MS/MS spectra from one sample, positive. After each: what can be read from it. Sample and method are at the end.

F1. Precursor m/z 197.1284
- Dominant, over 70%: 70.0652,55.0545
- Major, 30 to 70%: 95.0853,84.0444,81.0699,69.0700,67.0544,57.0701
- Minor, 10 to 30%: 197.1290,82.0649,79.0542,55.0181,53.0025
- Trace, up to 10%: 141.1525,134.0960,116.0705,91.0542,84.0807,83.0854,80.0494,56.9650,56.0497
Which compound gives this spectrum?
The ion is C10H17N2O2+. Confidence 0.93. RT 4.5 min.

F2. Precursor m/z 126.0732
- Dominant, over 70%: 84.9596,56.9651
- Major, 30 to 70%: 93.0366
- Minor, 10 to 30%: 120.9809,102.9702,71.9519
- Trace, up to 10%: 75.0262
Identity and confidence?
Unassigned. RT 4.6 min.

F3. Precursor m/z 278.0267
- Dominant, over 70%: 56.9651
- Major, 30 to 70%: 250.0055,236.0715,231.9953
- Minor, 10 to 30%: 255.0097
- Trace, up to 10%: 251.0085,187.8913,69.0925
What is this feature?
Unassigned. RT 4.6 min.

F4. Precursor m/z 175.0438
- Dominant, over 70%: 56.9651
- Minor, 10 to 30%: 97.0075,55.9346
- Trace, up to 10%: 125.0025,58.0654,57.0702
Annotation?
Not annotated. RT 4.7 min.

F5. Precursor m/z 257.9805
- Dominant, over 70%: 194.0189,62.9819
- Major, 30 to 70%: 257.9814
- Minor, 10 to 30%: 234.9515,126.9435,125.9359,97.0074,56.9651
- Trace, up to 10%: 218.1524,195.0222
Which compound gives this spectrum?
No confident match or formula. RT 4.9 min.

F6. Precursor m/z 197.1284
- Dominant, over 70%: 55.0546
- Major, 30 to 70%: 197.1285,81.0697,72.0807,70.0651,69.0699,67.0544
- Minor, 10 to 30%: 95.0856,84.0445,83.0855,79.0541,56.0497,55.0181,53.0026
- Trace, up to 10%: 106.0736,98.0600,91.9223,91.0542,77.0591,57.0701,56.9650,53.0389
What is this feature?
The ion is C10H17N2O2+. Confidence 0.93. RT 4.9 min.

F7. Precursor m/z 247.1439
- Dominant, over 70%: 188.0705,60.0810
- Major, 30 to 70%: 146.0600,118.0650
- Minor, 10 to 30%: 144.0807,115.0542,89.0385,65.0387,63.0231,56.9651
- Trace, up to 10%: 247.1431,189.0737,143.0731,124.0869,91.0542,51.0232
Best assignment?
Tentative: Hypaphorine (C14H19N2O2, [M]+), c12ccccc1c(CC(C(=O)O)[N+](C)(C)C)c[nH]2, or a close isomer. (Carboxylic acids and derivatives). RT 5.0 min.

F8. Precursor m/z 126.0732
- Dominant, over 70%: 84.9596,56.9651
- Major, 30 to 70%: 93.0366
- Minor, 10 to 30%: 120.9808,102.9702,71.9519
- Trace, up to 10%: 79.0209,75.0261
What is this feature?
No annotation. RT 5.0 min.

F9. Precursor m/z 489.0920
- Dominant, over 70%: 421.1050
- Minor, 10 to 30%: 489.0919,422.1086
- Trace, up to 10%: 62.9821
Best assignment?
No confident match or formula. RT 5.0 min.

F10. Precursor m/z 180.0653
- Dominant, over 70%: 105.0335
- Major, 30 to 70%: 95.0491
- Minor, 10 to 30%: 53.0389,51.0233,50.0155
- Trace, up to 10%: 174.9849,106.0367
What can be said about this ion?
The ion is C9H10NO3+. Confidence 1.00. RT 5.1 min.

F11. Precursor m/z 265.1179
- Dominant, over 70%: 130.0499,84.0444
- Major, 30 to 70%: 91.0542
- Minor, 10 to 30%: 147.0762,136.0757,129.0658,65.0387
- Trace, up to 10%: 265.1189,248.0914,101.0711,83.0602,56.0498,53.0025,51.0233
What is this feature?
[M+H]+, C13H16N2O4, NC(=O)CCC(NC(=O)Cc1ccccc1)C(=O)O, Phenylacetylglutamine [level 2]. RT 5.2 min.

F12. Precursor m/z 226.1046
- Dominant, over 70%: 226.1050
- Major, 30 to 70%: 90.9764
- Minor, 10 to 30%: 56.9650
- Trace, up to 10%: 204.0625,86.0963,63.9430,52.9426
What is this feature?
No annotation. RT 5.7 min.

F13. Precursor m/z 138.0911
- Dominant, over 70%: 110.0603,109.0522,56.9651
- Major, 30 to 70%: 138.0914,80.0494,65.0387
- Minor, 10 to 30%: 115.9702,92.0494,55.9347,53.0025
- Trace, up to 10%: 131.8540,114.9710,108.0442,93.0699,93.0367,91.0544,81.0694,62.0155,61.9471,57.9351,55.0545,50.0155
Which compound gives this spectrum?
Likely formula C8H11NO ([M+H]+, ion C8H12NO+). Class: Phenol ethers. Confidence 0.97. RT 5.7 min.
Candidates for C8H11NO [M+H]+, with the chance of each: 0.49 o-phenetidine, CCOc1ccccc1N | 0.11 p-phenetidine, CCOc1ccc(N)cc1 | 0.40 other

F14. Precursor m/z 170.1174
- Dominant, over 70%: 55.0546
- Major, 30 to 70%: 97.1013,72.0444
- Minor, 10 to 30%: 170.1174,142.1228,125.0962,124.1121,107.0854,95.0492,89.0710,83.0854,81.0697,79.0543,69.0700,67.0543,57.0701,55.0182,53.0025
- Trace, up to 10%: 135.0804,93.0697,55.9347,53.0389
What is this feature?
The ion is C9H16NO2+. Confidence 1.00. RT 5.8 min.

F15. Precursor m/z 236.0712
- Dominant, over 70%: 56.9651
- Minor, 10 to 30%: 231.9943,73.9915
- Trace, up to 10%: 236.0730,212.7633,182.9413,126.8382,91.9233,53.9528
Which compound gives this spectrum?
Not annotated. RT 5.8 min.

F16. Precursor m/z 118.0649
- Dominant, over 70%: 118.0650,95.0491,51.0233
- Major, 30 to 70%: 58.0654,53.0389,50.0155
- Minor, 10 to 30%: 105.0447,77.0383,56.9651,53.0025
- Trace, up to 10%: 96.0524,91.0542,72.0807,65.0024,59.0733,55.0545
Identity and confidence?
The ion is C8H8N+. Confidence 0.99. RT 5.8 min.

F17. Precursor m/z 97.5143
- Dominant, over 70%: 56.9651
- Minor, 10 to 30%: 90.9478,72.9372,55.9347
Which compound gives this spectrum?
Not annotated. RT 5.9 min.

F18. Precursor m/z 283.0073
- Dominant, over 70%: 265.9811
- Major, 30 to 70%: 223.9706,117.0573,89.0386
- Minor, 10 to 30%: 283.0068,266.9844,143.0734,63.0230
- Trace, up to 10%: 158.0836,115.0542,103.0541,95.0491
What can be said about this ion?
Likely formula C11H11BrN2O2 ([M+H]+, ion C11H12BrN2O2+). Confidence 1.00. RT 6.2 min.
Candidates for C11H11BrN2O2 [M+H]+, with the chance of each: 0.33 2-amino-3-(6-bromo-1H-indol-3-yl)propanoic acid, NC(Cc1c[nH]c2cc(Br)ccc12)C(=O)O | 0.22 5-Bromo-tryptophan, NC(Cc1c[nH]c2ccc(Br)cc12)C(=O)O | 0.45 other

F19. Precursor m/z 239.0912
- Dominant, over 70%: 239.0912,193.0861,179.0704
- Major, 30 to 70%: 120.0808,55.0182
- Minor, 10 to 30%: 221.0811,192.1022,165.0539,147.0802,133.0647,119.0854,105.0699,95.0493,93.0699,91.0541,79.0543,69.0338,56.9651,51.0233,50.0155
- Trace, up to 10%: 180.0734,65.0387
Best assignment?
Formula only (level 4): C12H14O5, [M+H]+. RT 6.4 min.

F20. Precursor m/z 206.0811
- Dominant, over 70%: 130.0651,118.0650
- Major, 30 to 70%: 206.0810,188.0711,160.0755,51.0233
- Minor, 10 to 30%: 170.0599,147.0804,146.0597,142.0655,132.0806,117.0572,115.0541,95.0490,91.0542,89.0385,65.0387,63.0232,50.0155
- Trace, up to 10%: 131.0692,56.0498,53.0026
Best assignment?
Formula C11H11NO3, ion [M+H]+. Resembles Indolelactic acid (O=C(O)C(O)Cc1c[nH]c2ccccc12) but not peak for peak; possibly an isomer. RT 6.5 min.

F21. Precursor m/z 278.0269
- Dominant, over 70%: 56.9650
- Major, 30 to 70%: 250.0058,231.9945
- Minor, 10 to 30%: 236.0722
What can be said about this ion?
Not annotated. RT 6.6 min.

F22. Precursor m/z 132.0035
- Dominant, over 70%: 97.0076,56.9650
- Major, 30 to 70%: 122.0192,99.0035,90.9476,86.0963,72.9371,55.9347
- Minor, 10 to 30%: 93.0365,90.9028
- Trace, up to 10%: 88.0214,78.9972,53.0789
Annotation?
No annotation. RT 6.7 min.

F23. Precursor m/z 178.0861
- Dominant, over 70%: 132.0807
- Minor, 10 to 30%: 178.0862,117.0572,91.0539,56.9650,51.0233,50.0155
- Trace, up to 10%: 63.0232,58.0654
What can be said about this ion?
Likely formula C10H11NO2 ([M+H]+, ion C10H12NO2+). Confidence 0.96. RT 6.8 min.

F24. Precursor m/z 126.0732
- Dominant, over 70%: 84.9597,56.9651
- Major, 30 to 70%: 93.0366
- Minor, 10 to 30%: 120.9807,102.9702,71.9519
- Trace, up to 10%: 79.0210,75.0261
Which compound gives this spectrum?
Unassigned. RT 6.9 min.

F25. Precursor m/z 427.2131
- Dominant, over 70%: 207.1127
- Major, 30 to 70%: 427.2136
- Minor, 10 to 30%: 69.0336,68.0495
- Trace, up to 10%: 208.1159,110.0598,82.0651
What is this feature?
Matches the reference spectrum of Paliperidone. Formula C23H27FN4O3, ion [M+H]+, structure Cc1nc2n(c(=O)c1CCN1CCC(c3noc4cc(F)ccc34)CC1)CCCC2O. Compound class: Organoheterocyclic compounds > Pyridopyrimidines. RT 6.9 min.

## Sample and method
Source: Homo sapiens
MS platform: Q Exactive
Material: plasma
Clinical group: first episode psychosis
Data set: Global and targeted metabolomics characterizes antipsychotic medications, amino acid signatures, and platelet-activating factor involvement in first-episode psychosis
